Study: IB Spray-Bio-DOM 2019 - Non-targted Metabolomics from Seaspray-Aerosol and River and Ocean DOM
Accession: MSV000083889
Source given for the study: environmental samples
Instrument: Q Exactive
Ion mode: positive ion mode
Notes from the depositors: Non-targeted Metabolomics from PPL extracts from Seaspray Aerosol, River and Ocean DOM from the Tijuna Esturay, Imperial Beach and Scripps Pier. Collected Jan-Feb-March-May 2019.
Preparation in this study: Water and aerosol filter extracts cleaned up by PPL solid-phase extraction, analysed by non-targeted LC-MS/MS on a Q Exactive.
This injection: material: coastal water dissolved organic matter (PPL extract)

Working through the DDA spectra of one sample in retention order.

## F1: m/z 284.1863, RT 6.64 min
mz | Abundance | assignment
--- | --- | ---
267.160 | 45 | C15H23O4+
249.149 | 28 | C15H21O3+
209.118 | 100 | C12H17O3+
207.139 | 27 | C13H19O2+
191.107 | 25 | C12H15O2+
181.123 | 16 | C11H17O2+
173.097 | 23 | C12H13O+
121.101 | 15 | 
111.044 | 42 | C6H7O2+
109.101 | 21 | C8H13+
-> Ion C15H26NO4+, likely [M+NH4]+ of C15H22O4; structure open.

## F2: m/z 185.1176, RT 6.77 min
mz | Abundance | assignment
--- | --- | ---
167.107 | 19 | C10H15O2+
153.055 | 13 | 
139.112 | 36 | C9H15O+
125.096 | 24 | C8H13O+
123.117 | 85 | C9H15+
121.101 | 100 | 
109.065 | 46 | C7H9O+
107.086 | 32 | C8H11+
93.070 | 11 | C7H9+
81.070 | 40 | C6H9+
-> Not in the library, but it fragments like Loliolide (CC1(C)CC(O)CC2(C)OC(=O)C=C12) offset by -12.0000 = -C. Formula C10H16O3, [M+H]+. The formula is firmer than the structure.

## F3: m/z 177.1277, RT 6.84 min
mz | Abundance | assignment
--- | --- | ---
177.128 | 46 | C12H17O+ (precursor)
159.117 | 100 | C12H15+
149.133 | 11 | C11H17+
144.094 | 21 | C11H12+•
135.117 | 33 | C10H15+
131.086 | 18 | C10H11+
121.101 | 19 | 
119.086 | 50 | C9H11+
107.086 | 18 | C8H11+
105.034 | 12 | C7H5O+
-> The ion is C12H17O+.

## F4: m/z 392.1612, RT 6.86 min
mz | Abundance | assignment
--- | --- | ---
245.093 | 40 | C13H13N2O3+
227.082 | 18 | C13H11N2O2+
217.098 | 17 | C12H13N2O2+
202.087 | 18 | C12H12NO2+
201.103 | 13 | C12H13N2O+
189.103 | 59 | C11H13N2O+
160.076 | 71 | C10H10NO+
150.027 | 53 | 
149.024 | 100 | C8H5O3+
130.066 | 18 | C9H8N+
-> Ion C22H22N3O4+, likely [M+H]+ of C22H21N3O4; structure open.
Candidates for C22H21N3O4 [M+H]+, with the chance of each: N#CCCOc1ccc(C2OC(c3c[nH]c4ccccc34)C(=O)NC2CO)cc1 (0.34); none of these (0.66)

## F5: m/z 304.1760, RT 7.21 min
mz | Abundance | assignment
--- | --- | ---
263.126 | 40 | 
227.128 | 53 | C12H19O4+
185.118 | 33 | C10H17O3+
167.107 | 100 | C10H15O2+
149.096 | 33 | C10H13O+
139.112 | 13 | C9H15O+
123.081 | 22 | 
121.101 | 40 | 
113.060 | 52 | C6H9O2+
109.065 | 12 | C7H9O+
-> Ion C14H26NO6+, likely [M+NH4]+ of C14H22O6; structure open.

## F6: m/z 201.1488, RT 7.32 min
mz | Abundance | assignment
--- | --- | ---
201.149 | 75 | C11H21O3+ (precursor)
147.117 | 55 | C11H15+
137.133 | 89 | C10H17+
121.101 | 12 | 
107.086 | 34 | C8H11+
105.070 | 22 | C8H9+
97.101 | 26 | C7H13+
95.086 | 100 | C7H11+
83.086 | 40 | C6H11+
81.070 | 96 | C6H9+
-> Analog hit: Brassylic acid | O=C(O)CCCCCCCCCCCC(=O)O | [M+H-H2O]+ | delta -26.0157 | -C2H2. Ion formula C11H21O3+. The link is tentative.

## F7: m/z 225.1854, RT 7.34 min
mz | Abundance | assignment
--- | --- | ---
189.164 | 10 | C14H21+
149.133 | 100 | C11H17+
133.101 | 6 | 
123.117 | 7 | C9H15+
121.101 | 11 | 
119.086 | 17 | C9H11+
109.101 | 22 | C8H13+
107.086 | 18 | C8H11+
95.086 | 6 | C7H11+
85.065 | 7 | C5H9O+
-> Ion C14H25O2+, likely [M+H]+ of C14H24O2; structure open.

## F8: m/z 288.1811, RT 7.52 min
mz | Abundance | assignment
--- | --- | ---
253.144 | 22 | C14H21O4+
211.133 | 47 | C12H19O3+
193.123 | 100 | C12H17O2+
175.112 | 96 | C12H15O+
165.128 | 47 | C11H17O+
151.112 | 27 | C10H15O+
147.117 | 43 | C11H15+
123.117 | 22 | C9H15+
121.101 | 21 | 
117.055 | 43 | 
-> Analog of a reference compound (NC(CCCCCC(=O)O)CCCCC(=O)O); mass difference +42.0106, +C2H2O. That gives C14H25NO5 ([M+H]+). Treat the relationship as a lead only.

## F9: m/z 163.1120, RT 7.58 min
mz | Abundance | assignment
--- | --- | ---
163.112 | 47 | C11H15O+ (precursor)
145.102 | 100 | C11H13+
130.078 | 13 | C10H10+•
121.101 | 24 | 
117.070 | 13 | C9H9+
107.086 | 16 | C8H11+
105.070 | 23 | C8H9+
105.034 | 23 | C7H5O+
93.070 | 6 | C7H9+
91.054 | 6 | C7H7+
-> The ion is C11H15O+.

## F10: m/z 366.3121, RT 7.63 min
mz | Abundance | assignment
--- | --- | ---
366.312 | 88 | C21H40N3O2+ (precursor)
349.286 | 4 | C21H37N2O2+
349.165 | 5 | 
331.188 | 5 | 
331.158 | 5 | 
303.160 | 4 | 
196.170 | 11 | C12H22NO+
154.123 | 100 | C9H16NO+
125.096 | 6 | C8H13O+
97.065 | 16 | C6H9O+
-> Ion C21H40N3O2+, likely [M+H]+ of C21H39N3O2; structure open.

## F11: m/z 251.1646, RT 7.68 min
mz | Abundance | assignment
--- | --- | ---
251.165 | 100 | C15H23O3+ (precursor)
233.154 | 50 | C15H21O2+
193.123 | 29 | C12H17O2+
191.143 | 33 | C13H19O+
175.112 | 32 | C12H15O+
173.133 | 32 | C13H17+
149.096 | 26 | C10H13O+
123.081 | 31 | 
121.101 | 34 | 
107.086 | 42 | C8H11+
-> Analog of parthenolide (C=C1C(=O)OC2C1CCC(C)=CCCC1(C)OC21); mass difference +2.0157, +H2. Likely C15H22O3, observed as [M+H]+. The link is tentative.

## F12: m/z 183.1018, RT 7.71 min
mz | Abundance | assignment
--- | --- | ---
183.102 | 9 | C10H15O3+ (precursor)
141.091 | 27 | C8H13O2+
137.133 | 7 | 
123.117 | 20 | 
123.081 | 100 | 
109.101 | 9 | C8H13+
109.065 | 97 | C7H9O+
107.086 | 12 | C8H11+
95.086 | 16 | C7H11+
81.070 | 28 | C6H9+
-> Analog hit: 2-Methyl-5-(prop-1-en-2-yl)cyclohex-3-enone | C=C(C)C1C=CC(C)C(=O)C1 | [M+H]+ | delta +31.9898 | +O2. So [M+H]+ of C10H14O3. The formula is firmer than the structure.

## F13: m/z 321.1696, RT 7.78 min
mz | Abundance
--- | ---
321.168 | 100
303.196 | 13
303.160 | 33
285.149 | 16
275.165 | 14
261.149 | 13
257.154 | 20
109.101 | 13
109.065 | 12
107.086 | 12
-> Not annotated.

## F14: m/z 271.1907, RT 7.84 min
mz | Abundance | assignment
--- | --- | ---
253.180 | 20 | C15H25O3+
235.170 | 21 | C15H23O2+
217.159 | 26 | C15H21O+
189.164 | 33 | C14H21+
149.133 | 100 | C11H17+
119.086 | 21 | C9H11+
115.076 | 19 | C6H11O2+
109.101 | 76 | C8H13+
107.086 | 22 | C8H11+
95.086 | 23 | C7H11+
-> The ion is C15H27O4+.

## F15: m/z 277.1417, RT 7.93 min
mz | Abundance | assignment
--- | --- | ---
277.142 | 100 | C14H22NaO4+ (precursor)
245.175 | 34 | 
183.138 | 22 | C11H19O2+
139.112 | 34 | C9H15O+
139.037 | 14 | C5H8NaO3+
121.101 | 18 | 
107.070 | 12 | C4H11O3+
97.101 | 14 | C7H13+
93.070 | 12 | C7H9+
89.060 | 14 | 
-> The ion is C14H22NaO4+. Another ion of the same compound would help confirm this.

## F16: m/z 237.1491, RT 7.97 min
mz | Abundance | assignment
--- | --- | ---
237.149 | 76 | C14H21O3+ (precursor)
219.138 | 100 | C14H19O2+
191.143 | 74 | C13H19O+
179.107 | 79 | C11H15O2+
177.128 | 40 | C12H17O+
177.092 | 35 | C11H13O2+
159.117 | 40 | C12H15+
137.096 | 42 | C9H13O+
123.081 | 75 | 
121.101 | 34 | 
-> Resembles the [M+H]+ spectrum of Eremofortin B (C=C(C)C1CC2(C)C(=CC1=O)C1OC1C(O)C2C, m/z 249.1485); the precursor differs by -C. Formula C14H20O3, [M+H]+. The link is tentative.

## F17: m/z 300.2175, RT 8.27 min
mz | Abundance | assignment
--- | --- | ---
283.176 | 31 | 
265.181 | 47 | C16H25O3+
247.170 | 25 | C16H23O2+
197.118 | 38 | C11H17O3+
155.107 | 67 | C9H15O2+
137.096 | 75 | C9H13O+
133.086 | 55 | 
123.081 | 25 | 
95.086 | 24 | C7H11+
89.060 | 100 | 
-> Ion C16H30NO4+, likely [M+NH4]+ of C16H26O4; structure open.

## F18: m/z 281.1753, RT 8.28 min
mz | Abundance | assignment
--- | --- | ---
281.174 | 94 | C16H25O4+ (precursor)
263.165 | 69 | C16H23O3+
245.154 | 100 | C16H21O2+
235.170 | 40 | C15H23O2+
137.096 | 74 | C9H13O+
133.101 | 34 | C10H13+
123.081 | 50 | 
121.102 | 41 | 
109.102 | 45 | C8H13+
109.065 | 30 | C7H9O+
-> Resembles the [M+H-H2O]+ spectrum of Dihydroartemisinin (CC1CCC2C(C)C(O)OC3OC4(C)CCC1C32OO4, m/z 267.1591); the precursor differs by +CH2. That gives C16H25O4+. Treat the relationship as a lead only.

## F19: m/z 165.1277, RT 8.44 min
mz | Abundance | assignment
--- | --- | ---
165.128 | 39 | C11H17O+ (precursor)
147.117 | 17 | C11H15+
123.117 | 45 | C9H15+
123.081 | 38 | 
121.101 | 14 | 
119.086 | 12 | C9H11+
107.086 | 100 | C8H11+
95.086 | 14 | C7H11+
95.049 | 12 | C6H7O+
81.070 | 10 | C6H9+
-> The ion is C11H17O+.

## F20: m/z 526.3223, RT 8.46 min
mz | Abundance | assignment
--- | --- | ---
329.234 | 12 | C18H33O5+
187.133 | 42 | C10H19O3+
169.123 | 26 | C10H17O2+
151.112 | 23 | C10H15O+
143.107 | 13 | C8H15O2+
133.101 | 24 | C10H13+
127.112 | 100 | C8H15O+
125.096 | 13 | C8H13O+
109.101 | 82 | C8H13+
107.086 | 13 | C8H11+
-> Ion C24H48NO11+, likely [M+NH4]+ of C24H44O11; structure open. Likely class: Fatty Acyls.

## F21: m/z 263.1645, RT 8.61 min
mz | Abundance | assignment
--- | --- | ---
263.164 | 100 | C16H23O3+ (precursor)
245.155 | 18 | C16H21O2+
245.117 | 12 | 
175.113 | 12 | C12H15O+
161.097 | 12 | C11H13O+
159.117 | 11 | C12H15+
123.081 | 18 | 
121.102 | 12 | 
119.086 | 12 | C9H11+
107.086 | 11 | C8H11+
-> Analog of parthenolide (C=C1C(=O)OC2C1CCC(C)=CCCC1(C)OC21); mass difference +14.0157, +CH2. That gives C16H22O3 ([M+H]+). The scaffold is a hypothesis.

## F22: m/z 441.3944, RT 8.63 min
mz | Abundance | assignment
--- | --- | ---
369.354 | 45 | C27H45+
149.133 | 53 | C11H17+
135.117 | 70 | C10H15+
123.117 | 34 | C9H15+
121.101 | 75 | 
109.101 | 65 | C8H13+
107.086 | 50 | C8H11+
95.086 | 100 | C7H11+
93.070 | 57 | C7H9+
81.070 | 100 | C6H9+
-> Ion C27H53O4+, likely [M+H]+ of C27H52O4; structure open.

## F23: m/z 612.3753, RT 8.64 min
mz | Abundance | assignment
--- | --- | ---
612.378 | 100 | C32H54NO10+ (precursor)
594.365 | 41 | C32H52NO9+
520.367 | 11 | 
286.166 | 41 | C14H24NO5+
165.092 | 16 | C10H13O2+
121.101 | 14 | 
109.102 | 12 | C8H13+
96.045 | 16 | C5H6NO+
95.085 | 14 | C7H11+
81.070 | 13 | C6H9+
-> The ion is C32H54NO10+.

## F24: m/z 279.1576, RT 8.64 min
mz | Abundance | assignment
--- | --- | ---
279.158 | 100 | C14H24NaO4+ (precursor)
261.148 | 7 | 
233.154 | 7 | 
159.117 | 7 | C12H15+
153.053 | 50 | C6H10NaO3+
149.024 | 20 | 
123.081 | 8 | 
123.042 | 50 | C5H8NaO2+
109.065 | 7 | C7H9O+
107.086 | 8 | C8H11+
-> The ion is C14H24NaO4+. Another ion of the same compound would help confirm this.

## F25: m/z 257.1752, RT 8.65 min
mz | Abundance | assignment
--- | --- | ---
257.175 | 100 | C14H25O4+ (precursor)
221.154 | 27 | C14H21O2+
193.159 | 35 | C13H21O+
175.149 | 69 | C13H19+
123.081 | 22 | 
121.101 | 26 | 
119.086 | 37 | C9H11+
109.101 | 30 | C8H13+
95.086 | 33 | C7H11+
81.070 | 24 | C6H9+
-> The ion is C14H25O4+. Likely class: Fatty Acyls.

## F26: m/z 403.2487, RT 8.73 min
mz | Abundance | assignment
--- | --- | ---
403.250 | 52 | C24H35O5+ (precursor)
169.087 | 60 | C9H13O3+
161.133 | 43 | C12H17+
151.076 | 37 | C9H11O2+
137.096 | 50 | C9H13O+
133.101 | 100 | C10H13+
119.086 | 41 | C9H11+
109.101 | 53 | C8H13+
105.070 | 34 | C8H9+
95.086 | 100 | C7H11+
-> The ion is C24H35O5+.

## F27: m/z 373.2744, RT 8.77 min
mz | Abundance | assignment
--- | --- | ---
355.264 | 100 | C24H35O2+
329.209 | 20 | 
327.112 | 19 | 
309.101 | 20 | 
159.117 | 18 | C12H15+
145.101 | 23 | C11H13+
119.086 | 19 | C9H11+
109.101 | 19 | C8H13+
107.086 | 19 | C8H11+
95.085 | 18 | C7H11+
-> The ion is C24H37O3+. Likely class: Steroids and steroid derivatives.

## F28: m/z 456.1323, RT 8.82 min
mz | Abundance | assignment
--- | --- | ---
456.133 | 100 | C20H29Cl2NNaO5+ (precursor)
420.156 | 54 | C20H28ClNNaO5+
384.179 | 28 | 
155.062 | 3 | C9H12Cl+
133.101 | 3 | C10H13+
123.080 | 3 | 
119.086 | 3 | C9H11+
109.102 | 2 | C8H13+
109.065 | 2 | 
95.086 | 2 | C7H11+
-> Ion C20H29Cl2NNaO5+, likely [M+Na]+ of C20H29Cl2NO5; structure open.

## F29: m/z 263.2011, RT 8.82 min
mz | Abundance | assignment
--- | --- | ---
263.201 | 19 | C17H27O2+ (precursor)
245.155 | 27 | 
203.107 | 18 | 
175.112 | 17 | C12H15O+
127.112 | 18 | C8H15O+
123.117 | 27 | C9H15+
123.081 | 100 | 
121.101 | 19 | 
119.086 | 19 | C9H11+
109.102 | 28 | C8H13+
-> The ion is C17H27O2+.

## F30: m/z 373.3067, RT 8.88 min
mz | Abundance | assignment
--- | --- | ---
328.249 | 98 | C18H34NO4+
310.238 | 17 | C18H32NO3+
176.129 | 45 | C8H18NO3+
158.118 | 100 | C8H16NO2+
141.091 | 4 | C8H13O2+
140.107 | 21 | C8H14NO+
123.081 | 4 | 
99.081 | 3 | 
95.086 | 4 | 
81.070 | 3 | 
-> Tentative composition C20H41N2O4+.

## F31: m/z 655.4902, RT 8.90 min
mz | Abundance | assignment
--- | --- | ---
328.249 | 100 | C18H34NO4+
310.239 | 12 | C18H32NO3+
176.128 | 33 | C8H18NO3+
158.118 | 76 | C8H16NO2+
141.091 | 3 | 
140.107 | 17 | C8H14NO+
135.117 | 2 | 
98.097 | 2 | 
95.086 | 2 | 
81.070 | 2 | 
-> The ion is C36H67N2O8+.

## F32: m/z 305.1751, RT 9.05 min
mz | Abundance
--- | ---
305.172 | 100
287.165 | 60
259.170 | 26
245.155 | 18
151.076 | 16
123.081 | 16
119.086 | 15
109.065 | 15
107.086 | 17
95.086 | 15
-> No annotation.

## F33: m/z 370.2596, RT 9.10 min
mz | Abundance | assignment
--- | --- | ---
171.102 | 64 | C9H15O3+
165.128 | 60 | C11H17O+
135.081 | 40 | C9H11O+
109.065 | 100 | C7H9O+
107.086 | 50 | C8H11+
95.086 | 66 | C7H11+
95.049 | 44 | C6H7O+
93.070 | 45 | C7H9+
83.086 | 58 | C6H11+
81.070 | 41 | C6H9+
-> The ion is C20H36NO5+.

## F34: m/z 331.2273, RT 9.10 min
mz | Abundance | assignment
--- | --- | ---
331.228 | 80 | C21H31O3+ (precursor)
215.180 | 42 | 
133.101 | 44 | C10H13+
131.086 | 47 | C10H11+
119.086 | 63 | C9H11+
105.070 | 100 | C8H9+
93.070 | 60 | C7H9+
91.054 | 82 | C7H7+
81.070 | 41 | C6H9+
79.055 | 62 | C6H7+
-> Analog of *OCC1CO1 with * = one 20:4 acyl chain; mass difference -30.0470, -C2H6. Ion C21H31O3+, neutral C21H30O3. The formula is firmer than the structure.

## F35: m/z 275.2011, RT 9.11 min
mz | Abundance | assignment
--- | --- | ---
275.201 | 100 | C18H27O2+ (precursor)
257.191 | 25 | C18H25O+
215.180 | 75 | C16H23+
159.117 | 22 | C12H15+
145.101 | 26 | C11H13+
131.086 | 23 | C10H11+
119.086 | 26 | C9H11+
107.086 | 23 | C8H11+
105.070 | 23 | C8H9+
95.086 | 24 | C7H11+
-> The ion is C18H27O2+.

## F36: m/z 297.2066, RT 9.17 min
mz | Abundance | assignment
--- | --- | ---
239.165 | 53 | C14H23O3+
221.154 | 39 | C14H21O2+
203.143 | 22 | C14H19O+
163.112 | 53 | C11H15O+
125.096 | 43 | C8H13O+
123.081 | 100 | 
121.101 | 18 | 
113.060 | 29 | C6H9O2+
111.081 | 20 | C7H11O+
109.101 | 34 | C8H13+
-> Tentative composition C17H29O4+.

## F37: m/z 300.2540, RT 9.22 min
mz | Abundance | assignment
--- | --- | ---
247.206 | 9 | C17H27O+
237.185 | 17 | C15H25O2+
173.118 | 20 | C9H17O3+
155.107 | 25 | C9H15O2+
133.086 | 12 | 
127.112 | 33 | C8H15O+
121.102 | 10 | 
109.102 | 100 | C8H13+
97.065 | 13 | C6H9O+
89.060 | 17 | 
-> Ion C17H34NO3+, likely [M+NH4]+ of C17H30O3; structure open.

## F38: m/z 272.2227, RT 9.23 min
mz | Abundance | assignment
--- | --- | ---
255.196 | 34 | 
237.185 | 100 | C15H25O2+
219.175 | 39 | C15H23O+
191.180 | 48 | C14H23+
179.143 | 15 | C12H19O+
177.164 | 19 | C13H21+
121.101 | 15 | 
113.060 | 13 | 
109.101 | 34 | C8H13+
107.086 | 17 | C8H11+
-> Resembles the [M+NH4]+ spectrum of a known compound (CC(=CC1CCC(C)C2CCC3(C)OC123)C(=O)O, m/z 268.1907); the precursor differs by +H4. Ion C15H30NO3+, neutral C15H26O3. The formula is firmer than the structure.
